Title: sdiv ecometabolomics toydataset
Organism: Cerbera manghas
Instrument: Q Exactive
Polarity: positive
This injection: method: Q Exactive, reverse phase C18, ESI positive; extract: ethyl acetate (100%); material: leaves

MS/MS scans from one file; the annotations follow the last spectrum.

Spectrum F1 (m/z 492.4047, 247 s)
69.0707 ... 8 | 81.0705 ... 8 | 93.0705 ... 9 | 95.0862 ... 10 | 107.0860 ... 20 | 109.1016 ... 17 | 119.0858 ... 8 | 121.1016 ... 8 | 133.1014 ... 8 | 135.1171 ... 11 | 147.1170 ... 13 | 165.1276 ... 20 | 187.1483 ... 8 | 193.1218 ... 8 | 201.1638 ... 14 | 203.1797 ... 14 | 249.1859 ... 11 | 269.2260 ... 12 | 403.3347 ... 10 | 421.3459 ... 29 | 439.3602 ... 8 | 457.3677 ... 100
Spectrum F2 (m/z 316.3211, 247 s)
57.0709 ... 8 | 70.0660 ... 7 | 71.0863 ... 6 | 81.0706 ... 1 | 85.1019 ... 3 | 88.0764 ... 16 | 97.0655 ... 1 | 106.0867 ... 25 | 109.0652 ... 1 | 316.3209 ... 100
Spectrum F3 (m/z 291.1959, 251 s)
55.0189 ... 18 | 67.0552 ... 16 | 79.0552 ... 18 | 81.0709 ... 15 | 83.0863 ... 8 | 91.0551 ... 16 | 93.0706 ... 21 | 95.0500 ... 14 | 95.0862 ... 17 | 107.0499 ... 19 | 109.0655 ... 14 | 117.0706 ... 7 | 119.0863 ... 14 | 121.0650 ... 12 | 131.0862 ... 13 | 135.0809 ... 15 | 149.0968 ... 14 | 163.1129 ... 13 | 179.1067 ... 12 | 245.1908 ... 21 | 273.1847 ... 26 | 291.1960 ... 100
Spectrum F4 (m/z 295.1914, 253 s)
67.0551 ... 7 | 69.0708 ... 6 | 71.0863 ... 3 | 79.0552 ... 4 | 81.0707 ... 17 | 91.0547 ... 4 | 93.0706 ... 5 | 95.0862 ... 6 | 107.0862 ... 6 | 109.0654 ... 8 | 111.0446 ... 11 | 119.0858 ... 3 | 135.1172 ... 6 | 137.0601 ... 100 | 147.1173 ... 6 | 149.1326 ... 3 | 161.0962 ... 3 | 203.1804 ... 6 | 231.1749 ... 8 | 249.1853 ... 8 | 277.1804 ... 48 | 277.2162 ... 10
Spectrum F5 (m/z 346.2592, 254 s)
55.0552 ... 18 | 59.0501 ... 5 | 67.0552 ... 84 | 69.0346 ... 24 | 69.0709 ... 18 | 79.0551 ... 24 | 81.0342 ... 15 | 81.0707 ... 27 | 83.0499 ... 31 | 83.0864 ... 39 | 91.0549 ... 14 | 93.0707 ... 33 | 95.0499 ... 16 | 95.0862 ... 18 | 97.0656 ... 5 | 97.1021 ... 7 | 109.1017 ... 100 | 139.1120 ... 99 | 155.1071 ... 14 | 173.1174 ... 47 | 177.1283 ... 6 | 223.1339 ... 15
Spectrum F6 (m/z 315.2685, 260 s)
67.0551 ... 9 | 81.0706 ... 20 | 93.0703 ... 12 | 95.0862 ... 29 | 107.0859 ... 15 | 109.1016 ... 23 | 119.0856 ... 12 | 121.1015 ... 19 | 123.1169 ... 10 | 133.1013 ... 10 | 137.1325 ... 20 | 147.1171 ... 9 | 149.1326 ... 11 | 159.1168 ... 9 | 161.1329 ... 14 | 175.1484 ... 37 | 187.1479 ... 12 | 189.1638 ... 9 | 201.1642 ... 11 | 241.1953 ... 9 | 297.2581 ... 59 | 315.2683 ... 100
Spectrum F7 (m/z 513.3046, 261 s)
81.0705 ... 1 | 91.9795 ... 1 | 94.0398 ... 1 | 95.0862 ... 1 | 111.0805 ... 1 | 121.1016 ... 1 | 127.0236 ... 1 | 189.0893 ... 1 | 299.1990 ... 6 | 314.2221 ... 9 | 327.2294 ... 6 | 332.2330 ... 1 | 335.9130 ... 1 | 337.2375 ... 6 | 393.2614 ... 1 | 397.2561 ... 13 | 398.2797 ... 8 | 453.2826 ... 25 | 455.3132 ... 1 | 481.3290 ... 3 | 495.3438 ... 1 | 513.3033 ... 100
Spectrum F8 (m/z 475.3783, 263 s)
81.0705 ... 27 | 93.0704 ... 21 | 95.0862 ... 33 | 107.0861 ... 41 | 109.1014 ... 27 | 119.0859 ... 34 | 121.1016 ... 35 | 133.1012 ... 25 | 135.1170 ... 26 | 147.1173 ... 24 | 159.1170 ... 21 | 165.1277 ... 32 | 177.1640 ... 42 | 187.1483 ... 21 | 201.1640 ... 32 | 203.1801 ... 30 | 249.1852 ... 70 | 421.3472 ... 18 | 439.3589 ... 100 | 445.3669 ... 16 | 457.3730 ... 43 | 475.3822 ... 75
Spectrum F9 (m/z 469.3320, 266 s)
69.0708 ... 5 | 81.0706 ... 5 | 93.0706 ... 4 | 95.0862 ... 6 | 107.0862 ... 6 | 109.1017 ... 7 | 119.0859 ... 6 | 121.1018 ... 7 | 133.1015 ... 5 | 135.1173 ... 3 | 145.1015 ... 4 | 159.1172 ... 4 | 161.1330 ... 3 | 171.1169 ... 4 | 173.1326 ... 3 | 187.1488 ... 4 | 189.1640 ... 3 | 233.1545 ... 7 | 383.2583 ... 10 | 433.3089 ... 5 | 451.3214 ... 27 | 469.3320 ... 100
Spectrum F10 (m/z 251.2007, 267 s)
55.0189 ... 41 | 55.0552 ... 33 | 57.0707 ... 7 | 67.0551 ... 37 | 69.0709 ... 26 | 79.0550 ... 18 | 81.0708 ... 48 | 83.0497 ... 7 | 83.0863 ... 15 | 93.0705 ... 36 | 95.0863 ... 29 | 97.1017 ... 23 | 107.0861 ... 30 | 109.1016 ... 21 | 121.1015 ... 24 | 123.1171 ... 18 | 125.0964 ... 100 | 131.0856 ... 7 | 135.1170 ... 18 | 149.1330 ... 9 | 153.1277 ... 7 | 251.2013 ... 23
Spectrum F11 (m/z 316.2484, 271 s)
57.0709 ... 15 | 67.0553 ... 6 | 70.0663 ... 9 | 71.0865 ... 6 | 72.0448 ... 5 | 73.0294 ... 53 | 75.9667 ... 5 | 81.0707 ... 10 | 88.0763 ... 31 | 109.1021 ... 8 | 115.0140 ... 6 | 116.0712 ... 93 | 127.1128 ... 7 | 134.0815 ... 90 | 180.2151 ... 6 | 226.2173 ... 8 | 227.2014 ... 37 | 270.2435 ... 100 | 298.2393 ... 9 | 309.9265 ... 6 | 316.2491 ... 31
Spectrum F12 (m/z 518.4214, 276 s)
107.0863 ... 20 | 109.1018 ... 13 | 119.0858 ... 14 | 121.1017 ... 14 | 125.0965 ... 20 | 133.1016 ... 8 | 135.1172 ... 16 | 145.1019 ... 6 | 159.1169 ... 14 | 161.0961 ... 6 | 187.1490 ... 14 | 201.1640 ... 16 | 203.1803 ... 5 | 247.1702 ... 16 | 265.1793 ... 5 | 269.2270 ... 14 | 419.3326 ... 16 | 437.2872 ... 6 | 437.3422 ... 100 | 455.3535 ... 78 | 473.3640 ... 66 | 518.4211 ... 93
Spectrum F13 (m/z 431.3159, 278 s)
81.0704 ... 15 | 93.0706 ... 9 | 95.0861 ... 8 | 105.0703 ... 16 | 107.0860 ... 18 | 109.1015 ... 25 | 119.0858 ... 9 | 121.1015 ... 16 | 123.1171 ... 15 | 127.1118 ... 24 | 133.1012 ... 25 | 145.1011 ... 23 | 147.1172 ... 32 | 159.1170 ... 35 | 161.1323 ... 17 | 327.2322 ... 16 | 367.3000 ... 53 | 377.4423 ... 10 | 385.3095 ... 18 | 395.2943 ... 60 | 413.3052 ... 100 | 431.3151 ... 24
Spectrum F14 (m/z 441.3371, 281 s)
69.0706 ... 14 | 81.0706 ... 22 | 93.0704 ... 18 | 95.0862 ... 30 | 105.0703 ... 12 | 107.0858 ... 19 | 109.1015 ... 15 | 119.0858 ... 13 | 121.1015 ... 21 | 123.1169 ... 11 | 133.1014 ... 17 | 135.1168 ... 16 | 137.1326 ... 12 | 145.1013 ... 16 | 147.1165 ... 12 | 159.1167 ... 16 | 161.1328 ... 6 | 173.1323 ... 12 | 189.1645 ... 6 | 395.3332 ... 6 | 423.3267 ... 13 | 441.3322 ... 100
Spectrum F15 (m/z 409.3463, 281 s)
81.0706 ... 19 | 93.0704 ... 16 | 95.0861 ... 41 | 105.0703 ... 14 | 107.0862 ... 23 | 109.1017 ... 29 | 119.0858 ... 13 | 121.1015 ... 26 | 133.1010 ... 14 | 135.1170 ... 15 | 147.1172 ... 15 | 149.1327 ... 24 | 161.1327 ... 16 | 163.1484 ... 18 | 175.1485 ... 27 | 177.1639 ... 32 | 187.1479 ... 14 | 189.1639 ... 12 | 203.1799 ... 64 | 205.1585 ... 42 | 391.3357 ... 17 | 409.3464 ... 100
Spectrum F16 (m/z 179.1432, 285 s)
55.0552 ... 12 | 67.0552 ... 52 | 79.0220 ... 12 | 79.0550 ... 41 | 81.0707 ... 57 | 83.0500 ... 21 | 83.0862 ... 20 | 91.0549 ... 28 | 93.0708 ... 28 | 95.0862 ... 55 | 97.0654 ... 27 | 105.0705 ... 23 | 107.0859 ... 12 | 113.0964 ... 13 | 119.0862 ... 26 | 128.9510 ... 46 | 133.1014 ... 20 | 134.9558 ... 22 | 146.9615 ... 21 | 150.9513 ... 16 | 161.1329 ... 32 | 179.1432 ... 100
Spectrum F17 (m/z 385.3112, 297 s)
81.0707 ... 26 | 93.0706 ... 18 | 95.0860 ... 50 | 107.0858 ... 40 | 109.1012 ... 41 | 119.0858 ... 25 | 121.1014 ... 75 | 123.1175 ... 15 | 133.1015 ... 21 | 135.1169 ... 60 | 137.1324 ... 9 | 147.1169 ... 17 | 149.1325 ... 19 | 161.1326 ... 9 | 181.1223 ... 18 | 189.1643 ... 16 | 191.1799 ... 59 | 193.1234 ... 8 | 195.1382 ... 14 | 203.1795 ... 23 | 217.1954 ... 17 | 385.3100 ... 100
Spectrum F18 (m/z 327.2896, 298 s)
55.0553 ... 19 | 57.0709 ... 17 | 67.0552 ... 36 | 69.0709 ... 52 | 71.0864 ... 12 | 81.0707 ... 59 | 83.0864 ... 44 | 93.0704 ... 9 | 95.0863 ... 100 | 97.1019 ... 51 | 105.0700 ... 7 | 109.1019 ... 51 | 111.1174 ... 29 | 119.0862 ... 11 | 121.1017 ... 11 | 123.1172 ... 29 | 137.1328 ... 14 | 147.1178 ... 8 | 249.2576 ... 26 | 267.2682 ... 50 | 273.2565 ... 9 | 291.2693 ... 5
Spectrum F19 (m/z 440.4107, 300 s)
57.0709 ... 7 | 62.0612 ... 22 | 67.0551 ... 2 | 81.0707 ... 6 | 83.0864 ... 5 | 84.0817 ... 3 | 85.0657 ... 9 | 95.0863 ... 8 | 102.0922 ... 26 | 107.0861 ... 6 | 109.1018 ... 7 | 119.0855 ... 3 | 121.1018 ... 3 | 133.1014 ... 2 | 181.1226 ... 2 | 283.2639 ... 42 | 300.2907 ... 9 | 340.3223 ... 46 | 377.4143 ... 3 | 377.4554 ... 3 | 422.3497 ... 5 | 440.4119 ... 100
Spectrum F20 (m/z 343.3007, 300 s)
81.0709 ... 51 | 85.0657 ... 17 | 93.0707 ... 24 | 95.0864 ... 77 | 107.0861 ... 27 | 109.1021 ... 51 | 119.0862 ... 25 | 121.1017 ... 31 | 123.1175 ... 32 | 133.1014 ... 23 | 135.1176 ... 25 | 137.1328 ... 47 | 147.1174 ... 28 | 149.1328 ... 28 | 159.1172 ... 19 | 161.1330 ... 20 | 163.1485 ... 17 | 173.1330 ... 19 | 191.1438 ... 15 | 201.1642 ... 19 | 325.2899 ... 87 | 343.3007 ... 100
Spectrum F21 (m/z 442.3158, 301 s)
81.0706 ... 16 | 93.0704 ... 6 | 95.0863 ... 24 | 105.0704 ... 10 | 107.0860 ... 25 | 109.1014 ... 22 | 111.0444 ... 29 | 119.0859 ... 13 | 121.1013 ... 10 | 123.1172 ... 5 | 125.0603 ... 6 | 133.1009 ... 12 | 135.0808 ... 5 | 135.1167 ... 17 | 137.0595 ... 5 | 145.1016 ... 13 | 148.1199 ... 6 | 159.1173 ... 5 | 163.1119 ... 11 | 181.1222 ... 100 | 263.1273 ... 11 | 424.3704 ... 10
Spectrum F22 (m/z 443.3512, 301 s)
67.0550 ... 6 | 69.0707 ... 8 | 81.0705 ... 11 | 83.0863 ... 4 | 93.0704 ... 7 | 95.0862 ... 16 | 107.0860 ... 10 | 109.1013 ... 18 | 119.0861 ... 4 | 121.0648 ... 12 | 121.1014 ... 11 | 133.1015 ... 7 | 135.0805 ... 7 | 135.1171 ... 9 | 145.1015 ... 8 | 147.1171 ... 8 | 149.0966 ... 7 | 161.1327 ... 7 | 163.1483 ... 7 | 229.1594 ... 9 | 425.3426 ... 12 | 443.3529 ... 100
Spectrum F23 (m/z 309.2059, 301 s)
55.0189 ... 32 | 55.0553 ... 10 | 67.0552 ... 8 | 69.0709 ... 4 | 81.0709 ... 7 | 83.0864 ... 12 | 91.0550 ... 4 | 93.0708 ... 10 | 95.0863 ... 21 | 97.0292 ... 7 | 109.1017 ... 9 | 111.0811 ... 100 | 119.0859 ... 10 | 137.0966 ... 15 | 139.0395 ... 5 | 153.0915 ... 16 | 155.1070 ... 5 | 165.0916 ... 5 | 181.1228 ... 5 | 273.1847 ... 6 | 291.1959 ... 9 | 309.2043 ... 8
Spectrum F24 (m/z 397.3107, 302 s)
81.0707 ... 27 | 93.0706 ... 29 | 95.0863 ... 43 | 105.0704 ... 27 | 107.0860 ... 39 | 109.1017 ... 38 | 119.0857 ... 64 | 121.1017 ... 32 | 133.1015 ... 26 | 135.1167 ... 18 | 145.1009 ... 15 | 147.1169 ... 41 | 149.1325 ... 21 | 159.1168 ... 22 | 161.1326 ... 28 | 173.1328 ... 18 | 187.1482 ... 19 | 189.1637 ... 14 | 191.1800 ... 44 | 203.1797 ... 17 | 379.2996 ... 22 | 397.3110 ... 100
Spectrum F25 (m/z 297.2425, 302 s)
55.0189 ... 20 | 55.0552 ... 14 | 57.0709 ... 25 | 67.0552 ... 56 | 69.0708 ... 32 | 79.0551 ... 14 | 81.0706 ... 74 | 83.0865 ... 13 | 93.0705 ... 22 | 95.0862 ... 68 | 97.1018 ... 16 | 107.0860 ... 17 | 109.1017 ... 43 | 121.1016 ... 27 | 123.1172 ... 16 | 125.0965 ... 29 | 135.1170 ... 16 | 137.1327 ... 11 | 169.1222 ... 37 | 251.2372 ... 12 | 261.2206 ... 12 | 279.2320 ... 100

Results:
F1 (492.4047): Likely formula C30H50O4 ([M+NH4]+, ion C30H54NO4+).
Fragment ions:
- m/z 69.0707 C5H9+
- m/z 81.0705 C6H9+
- m/z 93.0705 C7H9+
- m/z 95.0862 C7H11+
- m/z 107.0860 C8H11+
- m/z 109.1016 C8H13+
- m/z 119.0858 C9H11+
- m/z 165.1276 C11H17O+
- m/z 187.1483 C14H19+
- m/z 193.1218 C12H17O2+
- m/z 201.1638 C15H21+
- m/z 203.1797 C15H23+
- m/z 249.1859 C16H25O2+
- m/z 269.2260 C20H29+
- m/z 403.3347 C30H43+ loss of H11NO4
- m/z 421.3459 C30H45O+ loss of H9NO3
- m/z 439.3602 C30H47O2+ loss of 2 H2O + NH3
- m/z 457.3677 C30H49O3+ loss of H2O + NH3
F2 (316.3211): The ion is C19H42NO2+.
Fragment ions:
- m/z 57.0709 C4H9+
- m/z 71.0863 C5H11+
- m/z 85.1019 C6H13+
- m/z 316.3209 C19H42NO2+ precursor
F3 (291.1959): The ion is C18H27O3+. Estimated probability 1.00.
Fragment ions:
- m/z 55.0189 C3H3O+
- m/z 67.0552 C5H7+
- m/z 79.0552 C6H7+
- m/z 81.0709 C6H9+
- m/z 83.0863 C6H11+
- m/z 91.0551 C7H7+
- m/z 93.0706 C7H9+
- m/z 95.0500 C6H7O+
- m/z 95.0862 C7H11+
- m/z 107.0499 C7H7O+
- m/z 109.0655 C7H9O+
- m/z 117.0706 C9H9+
- m/z 119.0863 C9H11+
- m/z 121.0650 C8H9O+
- m/z 131.0862 C10H11+
- m/z 135.0809 C9H11O+
- m/z 149.0968 C10H13O+
- m/z 163.1129 C11H15O+
- m/z 179.1067 C11H15O2+
- m/z 245.1908 C17H25O+ loss of CH2O2
- m/z 273.1847 C18H25O2+ loss of H2O
- m/z 291.1960 C18H27O3+ precursor
F4 (295.1914): Likely formula C17H26O4 ([M+H]+, ion C17H27O4+). Estimated probability 0.83.
Fragment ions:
- m/z 67.0551 C5H7+
- m/z 69.0708 C5H9+
- m/z 79.0552 C6H7+
- m/z 81.0707 C6H9+
- m/z 91.0547 C7H7+
- m/z 93.0706 C7H9+
- m/z 95.0862 C7H11+
- m/z 107.0862 C8H11+
- m/z 109.0654 C7H9O+
- m/z 111.0446 C6H7O2+
- m/z 137.0601 C8H9O2+
- m/z 203.1804 C15H23+ loss of C2H4O4
- m/z 231.1749 C16H23O+ loss of CH2O2 + H2O
- m/z 249.1853 C16H25O2+ loss of CH2O2
- m/z 277.1804 C17H25O3+ loss of H2O
F5 (346.2592): Likely formula C18H32O5 ([M+NH4]+, ion C18H36NO5+).
Fragment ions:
- m/z 55.0552 C4H7+
- m/z 59.0501 C3H7O+
- m/z 67.0552 C5H7+
- m/z 69.0346 C4H5O+
- m/z 69.0709 C5H9+
- m/z 79.0551 C6H7+
- m/z 81.0342 C5H5O+
- m/z 81.0707 C6H9+
- m/z 83.0499 C5H7O+
- m/z 83.0864 C6H11+
- m/z 91.0549 C7H7+
- m/z 93.0707 C7H9+
- m/z 95.0499 C6H7O+
- m/z 95.0862 C7H11+
- m/z 97.0656 C6H9O+
- m/z 97.1021 C7H13+
- m/z 109.1017 C8H13+
- m/z 139.1120 C9H15O+
- m/z 155.1071 C9H15O2+
- m/z 173.1174 C9H17O3+
- m/z 177.1283 C12H17O+
F6 (315.2685): The ion is C22H35O+. Class: Steroids and steroid derivatives. Estimated probability 1.00.
Chance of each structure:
- Ganaxolone, CC(=O)C1CCC2C3CCC4CC(C)(O)CCC4(C)C3CCC12C as [M+H-H2O]+, p=0.22
- CC(=O)C1CCC2C3CC=C4CC(C)CCC4(C)C3CCC12C as [M+H]+, p=0.19
- CC(=O)C1CCC2C1(C)CCC1C3(C)CCC(O)CC3CCC12C as [M+H-H2O]+, p=0.07
- CC=C1CCC2C3CCC4CC(C)(O)CCC4(C)C3CC(O)C12C as [M+H-H2O]+, p=0.07
- CC(CO)C1CCC2C3CC=C4CC(O)CCC4(C)C3CCC12C as [M+H-H2O]+, p=0.07
- something else, p=0.38
Fragment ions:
- m/z 67.0551 C5H7+
- m/z 81.0706 C6H9+
- m/z 93.0703 C7H9+
- m/z 95.0862 C7H11+
- m/z 107.0859 C8H11+
- m/z 109.1016 C8H13+
- m/z 119.0856 C9H11+
- m/z 123.1169 C9H15+
- m/z 137.1325 C10H17+
- m/z 149.1326 C11H17+
- m/z 159.1168 C12H15+
- m/z 161.1329 C12H17+
- m/z 175.1484 C13H19+
- m/z 187.1479 C14H19+
- m/z 189.1638 C14H21+
- m/z 201.1642 C15H21+
- m/z 241.1953 C18H25+ loss of C4H10O
- m/z 297.2581 C22H33+ loss of H2O
- m/z 315.2683 C22H35O+ precursor
F7 (513.3046): Not annotated.
F8 (475.3783): The ion is C30H51O4+. Estimated probability 0.99.
Fragment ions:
- m/z 81.0705 C6H9+
- m/z 93.0704 C7H9+
- m/z 95.0862 C7H11+
- m/z 107.0861 C8H11+
- m/z 109.1014 C8H13+
- m/z 119.0859 C9H11+
- m/z 159.1170 C12H15+
- m/z 165.1277 C11H17O+
- m/z 177.1640 C13H21+
- m/z 187.1483 C14H19+
- m/z 201.1640 C15H21+
- m/z 203.1801 C15H23+
- m/z 249.1852 C16H25O2+
- m/z 421.3472 C30H45O+ loss of 3 H2O
- m/z 439.3589 C30H47O2+ loss of 2 H2O
- m/z 445.3669 C29H49O3+ loss of CH2O
- m/z 475.3822 C30H51O4+ precursor
F9 (469.3320): The ion is C30H45O4+. Class: Prenol lipids.
Fragment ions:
- m/z 69.0708 C5H9+
- m/z 81.0706 C6H9+
- m/z 93.0706 C7H9+
- m/z 95.0862 C7H11+
- m/z 107.0862 C8H11+
- m/z 109.1017 C8H13+
- m/z 119.0859 C9H11+
- m/z 145.1015 C11H13+
- m/z 159.1172 C12H15+
- m/z 161.1330 C12H17+
- m/z 171.1169 C13H15+
- m/z 173.1326 C13H17+
- m/z 187.1488 C14H19+
- m/z 189.1640 C14H21+
- m/z 233.1545 C15H21O2+
- m/z 383.2583 C25H35O3+ loss of C5H10O
- m/z 433.3089 C30H41O2+ loss of 2 H2O
- m/z 451.3214 C30H43O3+ loss of H2O
- m/z 469.3320 C30H45O4+ precursor
F10 (251.2007): The ion is C16H27O2+. Estimated probability 1.00.
Fragment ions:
- m/z 55.0189 C3H3O+
- m/z 55.0552 C4H7+
- m/z 57.0707 C4H9+
- m/z 67.0551 C5H7+
- m/z 69.0709 C5H9+
- m/z 79.0550 C6H7+
- m/z 81.0708 C6H9+
- m/z 83.0497 C5H7O+
- m/z 83.0863 C6H11+
- m/z 93.0705 C7H9+
- m/z 95.0863 C7H11+
- m/z 97.1017 C7H13+
- m/z 107.0861 C8H11+
- m/z 109.1016 C8H13+
- m/z 123.1171 C9H15+
- m/z 125.0964 C8H13O+
- m/z 131.0856 C10H11+
- m/z 149.1330 C11H17+
- m/z 153.1277 C10H17O+ loss of C6H10O
- m/z 251.2013 C16H27O2+ precursor
F11 (316.2484): The ion is C17H34NO4+. Class: Fatty Acyls.
Fragment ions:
- m/z 57.0709 C4H9+
- m/z 67.0553 C5H7+
- m/z 70.0663 C4H8N+
- m/z 71.0865 C5H11+
- m/z 72.0448 C3H6NO+
- m/z 73.0294 C3H5O2+
- m/z 81.0707 C6H9+
- m/z 88.0763 C4H10NO+
- m/z 109.1021 C8H13+
- m/z 116.0712 C5H10NO2+
- m/z 127.1128 C8H15O+
- m/z 134.0815 C5H12NO3+
- m/z 226.2173 C14H28NO+ loss of C3H6O3
- m/z 227.2014 C14H27O2+ loss of C3H7NO2
- m/z 270.2435 C16H32NO2+ loss of CH2O2
- m/z 298.2393 C17H32NO3+ loss of H2O
- m/z 316.2491 C17H34NO4+ precursor
F12 (518.4214): The ion is C32H56NO4+.
Fragment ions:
- m/z 107.0863 C8H11+
- m/z 109.1018 C8H13+
- m/z 119.0858 C9H11+
- m/z 125.0965 C8H13O+
- m/z 145.1019 C11H13+
- m/z 159.1169 C12H15+
- m/z 161.0961 C11H13O+
- m/z 187.1490 C14H19+
- m/z 201.1640 C15H21+
- m/z 203.1803 C15H23+
- m/z 247.1702 C16H23O2+
- m/z 265.1793 C16H25O3+
- m/z 269.2270 C20H29+
- m/z 419.3326 C30H43O+ loss of C2H13NO3
- m/z 437.3422 C30H45O2+ loss of C2H11NO2
- m/z 455.3535 C30H47O3+ loss of C2H9NO
- m/z 473.3640 C30H49O4+ loss of C2H7N
- m/z 518.4211 C32H56NO4+ precursor
F13 (431.3159): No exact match. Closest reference: Deoxycholic acid, CC(CCC(=O)O)C1CCC2C3CCC4CC(O)CCC4(C)C3CC(O)C12C ([M+H-H2O]+ 375.2894), shifted by +56.0262 (+C3H4O). Ion formula C27H43O4+. Treat the relationship as a lead only.
Fragment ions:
- m/z 81.0704 C6H9+
- m/z 93.0706 C7H9+
- m/z 95.0861 C7H11+
- m/z 105.0703 C8H9+
- m/z 107.0860 C8H11+
- m/z 109.1015 C8H13+
- m/z 119.0858 C9H11+
- m/z 123.1171 C9H15+
- m/z 145.1011 C11H13+
- m/z 159.1170 C12H15+
- m/z 161.1323 C12H17+
- m/z 367.3000 C26H39O+ loss of CH2O2 + H2O
- m/z 395.2943 C27H39O2+ loss of 2 H2O
- m/z 413.3052 C27H41O3+ loss of H2O
- m/z 431.3151 C27H43O4+ precursor
F14 (441.3371): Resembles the [M+H-H2O]+ spectrum of enoxolone (CC1(C(=O)O)CCC2(C)CCC3(C)C(=CC(=O)C4C5(C)CCC(O)C(C)(C)C5CCC43C)C2C1, m/z 453.3363); the precursor differs by -C. That gives C29H45O3+. The link is tentative.
Fragment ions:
- m/z 69.0706 C5H9+
- m/z 81.0706 C6H9+
- m/z 93.0704 C7H9+
- m/z 95.0862 C7H11+
- m/z 105.0703 C8H9+
- m/z 107.0858 C8H11+
- m/z 109.1015 C8H13+
- m/z 119.0858 C9H11+
- m/z 123.1169 C9H15+
- m/z 137.1326 C10H17+
- m/z 145.1013 C11H13+
- m/z 159.1167 C12H15+
- m/z 161.1328 C12H17+
- m/z 173.1323 C13H17+
- m/z 189.1645 C14H21+
- m/z 395.3332 C28H43O+ loss of CH2O2
- m/z 423.3267 C29H43O2+ loss of H2O
F15 (409.3463): The ion is C29H45O+. Class: Prenol lipids.
Fragment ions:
- m/z 81.0706 C6H9+
- m/z 93.0704 C7H9+
- m/z 95.0861 C7H11+
- m/z 105.0703 C8H9+
- m/z 107.0862 C8H11+
- m/z 109.1017 C8H13+
- m/z 119.0858 C9H11+
- m/z 149.1327 C11H17+
- m/z 161.1327 C12H17+
- m/z 163.1484 C12H19+
- m/z 175.1485 C13H19+
- m/z 177.1639 C13H21+
- m/z 187.1479 C14H19+
- m/z 189.1639 C14H21+
- m/z 203.1799 C15H23+
- m/z 205.1585 C14H21O+
- m/z 391.3357 C29H43+ loss of H2O
- m/z 409.3464 C29H45O+ precursor
F16 (179.1432): The ion is C12H19O+.
Fragment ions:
- m/z 55.0552 C4H7+
- m/z 67.0552 C5H7+
- m/z 79.0550 C6H7+
- m/z 81.0707 C6H9+ loss of C6H10O
- m/z 83.0500 C5H7O+ loss of C7H12
- m/z 83.0862 C6H11+ loss of C6H8O
- m/z 91.0549 C7H7+ loss of C5H12O
- m/z 93.0708 C7H9+ loss of C5H10O
- m/z 95.0862 C7H11+ loss of C5H8O
- m/z 97.0654 C6H9O+ loss of C6H10
- m/z 105.0705 C8H9+ loss of C4H10O
- m/z 107.0859 C8H11+ loss of C4H8O
- m/z 113.0964 C7H13O+ loss of C5H6
- m/z 119.0862 C9H11+ loss of C3H8O
- m/z 161.1329 C12H17+ loss of H2O
- m/z 179.1432 C12H19O+ precursor
F17 (385.3112): The ion is C26H41O2+.
Fragment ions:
- m/z 81.0707 C6H9+
- m/z 93.0706 C7H9+
- m/z 95.0860 C7H11+
- m/z 107.0858 C8H11+
- m/z 109.1012 C8H13+
- m/z 119.0858 C9H11+
- m/z 123.1175 C9H15+
- m/z 137.1324 C10H17+
- m/z 149.1325 C11H17+
- m/z 161.1326 C12H17+
- m/z 181.1223 C11H17O2+
- m/z 189.1643 C14H21+
- m/z 191.1799 C14H23+
- m/z 193.1234 C12H17O2+
- m/z 195.1382 C12H19O2+
- m/z 203.1795 C15H23+
- m/z 217.1954 C16H25+
- m/z 385.3100 C26H41O2+ precursor
F18 (327.2896): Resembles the [M+H-H2O]+ spectrum of MG 18:1 (m/z 339.2894); the precursor differs by -C. Ion formula C20H39O3+. The scaffold is a hypothesis.
Fragment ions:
- m/z 55.0553 C4H7+
- m/z 57.0709 C4H9+
- m/z 67.0552 C5H7+
- m/z 69.0709 C5H9+
- m/z 71.0864 C5H11+
- m/z 81.0707 C6H9+
- m/z 83.0864 C6H11+
- m/z 93.0704 C7H9+
- m/z 95.0863 C7H11+
- m/z 97.1019 C7H13+
- m/z 105.0700 C8H9+
- m/z 109.1019 C8H13+
- m/z 111.1174 C8H15+
- m/z 123.1172 C9H15+
- m/z 137.1328 C10H17+
F19 (440.4107): Likely formula C27H53NO3 ([M+H]+, ion C27H54NO3+).
Chance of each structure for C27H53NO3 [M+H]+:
- CCCCCCCCCCCCCCCC(=O)OCCN1C(C)(C)CC(O)CC1(C)C (in silico), p=0.20
- something else, p=0.80
Fragment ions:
- m/z 57.0709 C4H9+
- m/z 62.0612 C2H8NO+
- m/z 67.0551 C5H7+
- m/z 81.0707 C6H9+
- m/z 83.0864 C6H11+
- m/z 84.0817 C5H10N+
- m/z 85.0657 C5H9O+
- m/z 95.0863 C7H11+
- m/z 102.0922 C5H12NO+
- m/z 107.0861 C8H11+
- m/z 109.1018 C8H13+
- m/z 119.0855 C9H11+
- m/z 181.1226 C11H17O2+
- m/z 283.2639 C18H35O2+
- m/z 300.2907 C18H38NO2+
- m/z 340.3223 C21H42NO2+
- m/z 440.4119 C27H54NO3+ precursor
F20 (343.3007): Level 3: related to the [M+H-H2O]+ ion of 24(S)-hydroxycholesterol, CC(C)C(O)CCC(C)C1CCC2C3CC=C4CC(O)CCC4(C)C3CCC12C, with -C3H6 (-42.0470 Da). That gives C24H39O+. The link is tentative.
Fragment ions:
- m/z 81.0709 C6H9+
- m/z 85.0657 C5H9O+
- m/z 93.0707 C7H9+
- m/z 95.0864 C7H11+
- m/z 107.0861 C8H11+
- m/z 109.1021 C8H13+
- m/z 119.0862 C9H11+
- m/z 123.1175 C9H15+
- m/z 137.1328 C10H17+
- m/z 149.1328 C11H17+
- m/z 159.1172 C12H15+
- m/z 161.1330 C12H17+
- m/z 163.1485 C12H19+
- m/z 173.1330 C13H17+
- m/z 201.1642 C15H21+
- m/z 325.2899 C24H37+ loss of H2O
- m/z 343.3007 C24H39O+ precursor
F21 (442.3158): Likely formula C24H40O6 ([M+NH4]+, ion C24H44NO6+). Class: Prenol lipids. Estimated probability 0.93.
Fragment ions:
- m/z 81.0706 C6H9+
- m/z 93.0704 C7H9+
- m/z 95.0863 C7H11+
- m/z 105.0704 C8H9+
- m/z 107.0860 C8H11+
- m/z 109.1014 C8H13+
- m/z 111.0444 C6H7O2+
- m/z 119.0859 C9H11+
- m/z 123.1172 C9H15+
- m/z 125.0603 C7H9O2+
- m/z 135.0808 C9H11O+
- m/z 137.0595 C8H9O2+
- m/z 145.1016 C11H13+
- m/z 159.1173 C12H15+
- m/z 163.1119 C11H15O+
- m/z 181.1222 C11H17O2+
F22 (443.3512): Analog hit: 11-oxo-alpha-amyrin | CC1CCC2(C)CCC3(C)C(=CC(=O)C4C5(C)CCC(O)C(C)(C)C5CCC43C)C2C1C | [M+H]+ | delta +1.9793 | +O -CH2. Ion C29H47O3+, neutral C29H46O3. The formula is firmer than the structure.
Fragment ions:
- m/z 67.0550 C5H7+
- m/z 69.0707 C5H9+
- m/z 81.0705 C6H9+
- m/z 83.0863 C6H11+
- m/z 93.0704 C7H9+
- m/z 95.0862 C7H11+
- m/z 107.0860 C8H11+
- m/z 109.1013 C8H13+
- m/z 119.0861 C9H11+
- m/z 121.0648 C8H9O+
- m/z 135.0805 C9H11O+
- m/z 145.1015 C11H13+
- m/z 149.0966 C10H13O+
- m/z 161.1327 C12H17+
- m/z 163.1483 C12H19+
- m/z 443.3529 C29H47O3+ precursor
F23 (309.2059): The ion is C18H29O4+.
Fragment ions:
- m/z 55.0189 C3H3O+
- m/z 55.0553 C4H7+
- m/z 67.0552 C5H7+
- m/z 81.0709 C6H9+
- m/z 83.0864 C6H11+
- m/z 91.0550 C7H7+
- m/z 93.0708 C7H9+
- m/z 95.0863 C7H11+
- m/z 97.0292 C5H5O2+
- m/z 109.1017 C8H13+
- m/z 111.0811 C7H11O+
- m/z 119.0859 C9H11+
- m/z 137.0966 C9H13O+
- m/z 139.0395 C7H7O3+
- m/z 153.0915 C9H13O2+
- m/z 155.1070 C9H15O2+
- m/z 165.0916 C10H13O2+
- m/z 181.1228 C11H17O2+
- m/z 273.1847 C18H25O2+ loss of 2 H2O
- m/z 291.1959 C18H27O3+ loss of H2O
- m/z 309.2043 C18H29O4+ precursor
F24 (397.3107): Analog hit: Trametenolic acid | CC(C)=CCCC(C(=O)O)C1CCC2(C)C3=C(CCC12C)C1(C)CCC(O)C(C)(C)C1CC3 | [M+H-H2O]+ | delta -42.0470 | -C3H6. Ion formula C27H41O2+. Treat the relationship as a lead only.
Fragment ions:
- m/z 81.0707 C6H9+
- m/z 93.0706 C7H9+
- m/z 95.0863 C7H11+
- m/z 105.0704 C8H9+
- m/z 107.0860 C8H11+
- m/z 109.1017 C8H13+
- m/z 119.0857 C9H11+
- m/z 145.1009 C11H13+
- m/z 149.1325 C11H17+
- m/z 159.1168 C12H15+
- m/z 161.1326 C12H17+
- m/z 173.1328 C13H17+
- m/z 187.1482 C14H19+
- m/z 189.1637 C14H21+
- m/z 191.1800 C14H23+
- m/z 203.1797 C15H23+
- m/z 397.3110 C27H41O2+ precursor
F25 (297.2425): The ion is C18H33O3+. Estimated probability 1.00.
Fragment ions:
- m/z 55.0189 C3H3O+
- m/z 55.0552 C4H7+
- m/z 57.0709 C4H9+
- m/z 67.0552 C5H7+
- m/z 69.0708 C5H9+
- m/z 79.0551 C6H7+
- m/z 81.0706 C6H9+
- m/z 83.0865 C6H11+
- m/z 93.0705 C7H9+
- m/z 95.0862 C7H11+
- m/z 97.1018 C7H13+
- m/z 107.0860 C8H11+
- m/z 109.1017 C8H13+
- m/z 123.1172 C9H15+
- m/z 125.0965 C8H13O+
- m/z 137.1327 C10H17+
- m/z 169.1222 C10H17O2+
- m/z 251.2372 C17H31O+ loss of CH2O2
- m/z 261.2206 C18H29O+ loss of 2 H2O
- m/z 279.2320 C18H31O2+ loss of H2O
